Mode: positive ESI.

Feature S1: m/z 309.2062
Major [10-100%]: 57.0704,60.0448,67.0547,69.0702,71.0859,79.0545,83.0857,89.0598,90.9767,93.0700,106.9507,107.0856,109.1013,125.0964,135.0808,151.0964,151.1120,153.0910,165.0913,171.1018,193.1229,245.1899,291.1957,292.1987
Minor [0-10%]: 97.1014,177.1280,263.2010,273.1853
Likely formula C18H28O4 ([M+H]+, ion C18H29O4+). Estimated probability 0.94. tR 380 s.
Peak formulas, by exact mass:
  291.1957 = C18H27O3+
  273.1853 = C18H25O2+
  263.2010 = C17H27O2+
  245.1899 = C17H25O+
  193.1229 = C12H17O2+
  177.1280 = C12H17O+
  171.1018 = C9H15O3+
  165.0913 = C10H13O2+
  153.0910 = C9H13O2+
  151.1120 = C10H15O+
  151.0964 = C6H15O4+
  135.0808 = C9H11O+
  125.0964 = C8H13O+
  109.1013 = C8H13+
  107.0856 = C8H11+
  97.1014 = C7H13+
  93.0700 = C7H9+
  83.0857 = C6H11+
  79.0545 = C6H7+
  71.0859 = C5H11+
  69.0702 = C5H9+
  67.0547 = C5H7+
  57.0704 = C4H9+

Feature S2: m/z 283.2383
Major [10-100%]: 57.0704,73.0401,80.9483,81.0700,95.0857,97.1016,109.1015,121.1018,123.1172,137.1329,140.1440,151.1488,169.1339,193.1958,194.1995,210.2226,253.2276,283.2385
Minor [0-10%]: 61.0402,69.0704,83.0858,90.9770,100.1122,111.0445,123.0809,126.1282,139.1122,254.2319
Ion formula probably C16H31N2O2+. Estimated probability 0.87. tR 313 s.
Peak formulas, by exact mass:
  283.2385 = precursor
  253.2276 = C15H29N2O+
  210.2226 = C14H28N+
  193.1958 = C14H25+
  169.1339 = C9H17N2O+
  151.1488 = C11H19+
  140.1440 = C9H18N+
  139.1122 = C9H15O+
  137.1329 = C10H17+
  126.1282 = C8H16N+
  123.1172 = C9H15+
  123.0809 = C8H11O+
  121.1018 = C9H13+
  111.0445 = C6H7O2+
  109.1015 = C8H13+
  100.1122 = C6H14N+
  97.1016 = C7H13+
  95.0857 = C7H11+
  83.0858 = C6H11+
  81.0700 = C6H9+
  73.0401 = C2H5N2O+
  69.0704 = C5H9+
  57.0704 = C4H9+

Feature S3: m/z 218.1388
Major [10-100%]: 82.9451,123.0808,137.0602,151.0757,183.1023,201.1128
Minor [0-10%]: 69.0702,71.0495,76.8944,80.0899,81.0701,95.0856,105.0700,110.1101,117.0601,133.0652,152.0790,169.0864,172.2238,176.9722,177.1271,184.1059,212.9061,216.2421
Likely formula C10H16O4 ([M+NH4]+, ion C10H20NO4+). Estimated probability 0.94. tR 259 s.
Peak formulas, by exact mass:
  201.1128 = C10H17O4+
  183.1023 = C10H15O3+
  169.0864 = C9H13O3+
  151.0757 = C9H11O2+
  137.0602 = C8H9O2+
  133.0652 = C9H9O+
  123.0808 = C8H11O+
  105.0700 = C8H9+
  95.0856 = C7H11+
  81.0701 = C6H9+
  71.0495 = C4H7O+
  69.0702 = C5H9+
Structure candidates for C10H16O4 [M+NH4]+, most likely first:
  methyl 5-(5-oxooxolan-2-yl)pentanoate, COC(=O)CCCCC1CCC(=O)O1 (0.10)
  none of these (0.90)

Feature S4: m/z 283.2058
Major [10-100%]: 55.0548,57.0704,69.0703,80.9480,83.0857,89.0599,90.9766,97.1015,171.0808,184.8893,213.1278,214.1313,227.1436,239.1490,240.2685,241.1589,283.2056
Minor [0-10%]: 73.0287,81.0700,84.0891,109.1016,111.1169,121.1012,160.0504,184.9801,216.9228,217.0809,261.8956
Composition C20H27O+; not identified further. Estimated probability 0.93. tR 439 s.
Peak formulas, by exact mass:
  283.2056 = precursor
  241.1589 = C17H21O+
  227.1436 = C16H19O+
  213.1278 = C15H17O+
  171.0808 = C12H11O+
  121.1012 = C9H13+
  111.1169 = C8H15+
  109.1016 = C8H13+
  97.1015 = C7H13+
  83.0857 = C6H11+
  81.0700 = C6H9+
  69.0703 = C5H9+
  57.0704 = C4H9+
  55.0548 = C4H7+
Structure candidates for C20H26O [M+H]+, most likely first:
  CC(C)=CCCc1c(C)ccc2cc(C(C)C)c(O)cc12 (0.16)
  5,5,9-trimethyl-3-propan-2-yl-7,8-dihydro-6H-anthracen-2-ol, Cc1c2c(cc3cc(C(C)C)c(O)cc13)C(C)(C)CCC2 (0.11)
  none of these (0.73)

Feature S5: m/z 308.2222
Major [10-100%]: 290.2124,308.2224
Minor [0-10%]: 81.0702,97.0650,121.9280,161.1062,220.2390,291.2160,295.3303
Composition C18H30NO3+; not identified further. Estimated probability 0.99. tR 256 s.
Peak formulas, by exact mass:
  308.2224 = precursor
  290.2124 = C18H28NO2+
  97.0650 = C6H9O+
  81.0702 = C6H9+
Structure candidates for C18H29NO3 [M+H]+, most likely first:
  O=C(O)CC1(CN2CC3(CCCCC3)CC2=O)CCCCC1 (0.14)
  CC1(O)C2C3CCC(C3)C2C(=O)N1CC1CCCCC1CO (0.05)
  CC1(C)CC2CC(C)(CN2C(=O)C2CCCCC2C(=O)O)C1 (0.04)
  none of these (0.77)

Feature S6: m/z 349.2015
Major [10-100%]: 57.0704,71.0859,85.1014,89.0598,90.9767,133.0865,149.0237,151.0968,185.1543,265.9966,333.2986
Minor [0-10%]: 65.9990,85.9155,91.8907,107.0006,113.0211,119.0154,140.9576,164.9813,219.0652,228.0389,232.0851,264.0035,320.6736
Likely formula C20H28O5 ([M+H]+, ion C20H29O5+). Likely class: Benzene and substituted derivatives. Estimated probability 0.96. tR 422 s.
Peak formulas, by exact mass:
  219.0652 = C12H11O4+
  185.1543 = C11H21O2+
  151.0968 = C6H15O4+
  149.0237 = C8H5O3+
  85.1014 = C6H13+
  71.0859 = C5H11+
  57.0704 = C4H9+

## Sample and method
Species: Rattus norvegicus
Mass spectrometer: Q Exactive
Sex: male
Data set: Nicotine Feeding Response Metabolomics
Accession: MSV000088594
